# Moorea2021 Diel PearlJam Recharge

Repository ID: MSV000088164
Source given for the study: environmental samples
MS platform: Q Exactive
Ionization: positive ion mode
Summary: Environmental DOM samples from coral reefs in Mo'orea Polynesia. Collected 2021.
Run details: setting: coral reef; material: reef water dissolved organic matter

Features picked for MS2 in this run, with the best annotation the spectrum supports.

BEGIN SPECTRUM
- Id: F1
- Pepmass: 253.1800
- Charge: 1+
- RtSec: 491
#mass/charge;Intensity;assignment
159.1171;999;C12H15+ (loss of C3H10O3)
173.1327;619;C13H17+ (loss of C2H8O3)
107.0857;614;C8H11+
217.1590;603;C15H21O+ (loss of 2 H2O)
199.1483;579;C15H19+ (loss of 3 H2O)
85.0650;564;C5H9O+
235.1696;475;C15H23O2+ (loss of H2O)
157.1014;452;C12H13+ (loss of C3H12O3)
119.0857;419;C9H11+
133.1013;385;C10H13+
END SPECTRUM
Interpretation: C15H25O3+; most likely C15H24O3 as [M+H]+. No structure assigned. (p = 0.83)

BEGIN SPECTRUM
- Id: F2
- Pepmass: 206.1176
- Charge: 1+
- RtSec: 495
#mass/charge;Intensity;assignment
206.1178;999;precursor
162.0917;172;C10H12NO+ (loss of C2H4O)
134.0602;130;C8H8NO+ (loss of C4H8O)
135.0805;86;C9H11O+ (loss of C3H5NO)
100.0759;76;C5H10NO+
135.0443;69;C8H7O2+ (loss of C4H9N)
133.0286;55;C8H5O2+ (loss of C4H11N)
109.0647;18;C7H9O+ (loss of C5H7NO)
105.0701;18;C8H9+
133.0641;12;C9H9O+ (loss of C3H7NO)
END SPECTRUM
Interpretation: Composition C12H16NO2+; not identified further. (p = 1.00)

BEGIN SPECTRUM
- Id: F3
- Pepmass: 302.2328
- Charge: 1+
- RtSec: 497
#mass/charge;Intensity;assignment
253.1801;999;C15H25O3+ (loss of CH7NO)
235.1695;651;C15H23O2+ (loss of CH9NO2)
209.1538;485;C13H21O2+ (loss of C3H11NO2)
217.1590;396;C15H21O+ (loss of CH11NO3)
199.1483;260;C15H19+
85.0650;237;C5H9O+
107.0857;192;C8H11+
159.1170;160;C12H15+
95.0856;140;C7H11+
113.0597;135;C6H9O2+
END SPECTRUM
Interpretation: Composition C16H32NO4+; not identified further. (p = 0.99)

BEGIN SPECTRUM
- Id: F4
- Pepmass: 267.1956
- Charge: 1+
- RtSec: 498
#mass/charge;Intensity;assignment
249.1850;999;C16H25O2+ (loss of H2O)
231.1745;535;C16H23O+ (loss of 2 H2O)
189.1638;416;C14H21+ (loss of C2H6O3)
147.1168;282;C11H15+
203.1796;266;C15H23+ (loss of CH2O2 + H2O)
133.1012;259;C10H13+
163.1482;259;C12H19+
207.1745;256;C14H23O+ (loss of C2H4O2)
213.1638;244;C16H21+ (loss of 3 H2O)
119.0856;181;C9H11+
END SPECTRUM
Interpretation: Level 3: related to the [M+H-H2O]+ ion of 12,15-dihydroxy-7-methyl-8-oxabicyclo[11.3.0]hexadeca-2,10-dien-9-one, CC1CCCC=CC2CC(O)CC2C(O)C=CC(=O)O1, with +H4 (+4.0313 Da). That gives C16H27O3+. The scaffold is a hypothesis.

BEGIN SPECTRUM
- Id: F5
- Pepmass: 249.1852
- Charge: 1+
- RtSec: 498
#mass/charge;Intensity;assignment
249.1852;999;precursor
231.1746;569;C16H23O+ (loss of H2O)
189.1639;351;C14H21+ (loss of C2H4O2)
207.1745;256;C14H23O+ (loss of C2H2O)
115.1119;237;C7H15O+
147.1169;212;C11H15+
133.1013;206;C10H13+
173.1328;205;C13H17+ (loss of C3H8O2)
119.0857;200;C9H11+
173.1540;187;C10H21O2+ (loss of C6H4)
END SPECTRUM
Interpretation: Composition C16H25O2+; not identified further. (p = 1.00)

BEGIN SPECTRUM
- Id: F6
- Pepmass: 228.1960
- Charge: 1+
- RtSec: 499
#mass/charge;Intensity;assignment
95.0856;999;C7H11+
175.1483;788;C13H19+ (loss of 2 H2O + NH3)
109.1013;617;C8H13+
81.0701;420;C6H9+
83.0857;362;C6H11+
193.1587;308;C13H21O+ (loss of H2O + NH3)
97.1013;266;C7H13+
133.1012;263;C10H13+ (loss of C3H13NO2)
119.0856;204;C9H11+
228.1968;177;precursor
END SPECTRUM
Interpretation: Composition C13H26NO2+; not identified further. (p = 1.00)

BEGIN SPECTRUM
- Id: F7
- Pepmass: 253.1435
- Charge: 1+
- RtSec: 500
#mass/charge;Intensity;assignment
253.1433;999;precursor
149.0963;939;C10H13O+
181.1225;909;C11H17O2+ (loss of C3H4O2)
207.1383;734;C13H19O2+ (loss of CH2O2)
221.1540;685;
179.1432;561;C12H19O+ (loss of C2H2O3)
161.1327;498;C12H17+ (loss of C2H4O4)
121.1013;495;C9H13+
107.0857;475;C8H11+
197.0810;447;C10H13O4+ (loss of C4H8)
END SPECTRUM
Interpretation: C14H21O4+; most likely C14H20O4 as [M+H]+. No structure assigned. (p = 0.75)

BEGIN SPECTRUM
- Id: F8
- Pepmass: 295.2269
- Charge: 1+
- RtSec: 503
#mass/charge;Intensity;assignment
107.0857;999;C8H11+
149.0964;833;C10H13O+
131.0858;740;C10H11+
109.0649;443;C7H9O+
121.1014;368;C9H13+
105.0699;350;C8H9+
167.1069;305;C10H15O2+
123.0806;254;C8H11O+
79.0545;242;C6H7+
93.0701;235;C7H9+
END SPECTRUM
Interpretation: Composition C18H31O3+; not identified further. (p = 1.00)

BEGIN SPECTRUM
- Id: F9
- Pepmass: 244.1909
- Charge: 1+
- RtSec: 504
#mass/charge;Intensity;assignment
212.1646;999;C12H22NO2+ (loss of CH4O)
149.1326;266;C11H17+ (loss of C2H9NO3)
166.1592;204;C11H20N+ (loss of C2H6O3)
167.1431;129;C11H19O+ (loss of C2H7NO2)
194.1540;103;C12H20NO+ (loss of CH6O2)
83.0857;69;C6H11+
93.0700;63;C7H9+
81.0701;61;C6H9+
159.1170;55;C12H15+ (loss of CH11NO3)
107.0856;52;C8H11+
END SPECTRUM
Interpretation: Composition C13H26NO3+; not identified further. (p = 1.00)

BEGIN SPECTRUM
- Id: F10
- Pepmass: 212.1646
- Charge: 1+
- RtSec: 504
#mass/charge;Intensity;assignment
212.1646;999;precursor
166.1592;799;C11H20N+ (loss of CH2O2)
149.1327;568;C11H17+ (loss of CH5NO2)
83.0857;292;C6H11+
93.0700;245;C7H9+
81.0701;225;C6H9+
167.1431;171;C11H19O+ (loss of CH3NO)
107.0858;166;C8H11+
194.1531;150;
184.1699;131;C11H22NO+ (loss of CO)
END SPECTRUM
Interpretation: Composition C12H22NO2+; not identified further. (p = 1.00)

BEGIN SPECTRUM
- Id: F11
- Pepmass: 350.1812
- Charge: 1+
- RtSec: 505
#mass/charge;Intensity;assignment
117.0548;999;C5H9O3+
99.0442;812;C5H7O2+
101.0599;329;C5H9O2+
83.0495;285;C5H7O+
238.0540;204;
237.0511;199;
257.1754;159;C14H25O4+ (loss of CH3NO4)
350.1805;157;precursor
143.0680;121;
333.1711;96;
END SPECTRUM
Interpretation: Composition C15H28NO8+; not identified further. (p = 0.97)

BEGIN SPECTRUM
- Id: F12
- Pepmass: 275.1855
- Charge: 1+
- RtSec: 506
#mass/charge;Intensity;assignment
95.0857;999;C7H11+
185.1175;803;C10H17O3+ (loss of C4H10O2)
199.1330;337;C11H19O3+ (loss of C3H8O2)
167.1069;300;
103.0755;267;C5H11O2+
123.0806;217;C8H11O+
103.0391;195;C4H7O3+
141.0911;154;C8H13O2+
99.0442;124;C5H7O2+
137.0962;82;C9H13O+
END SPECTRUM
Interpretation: Composition C14H27O5+; not identified further. (p = 0.99)
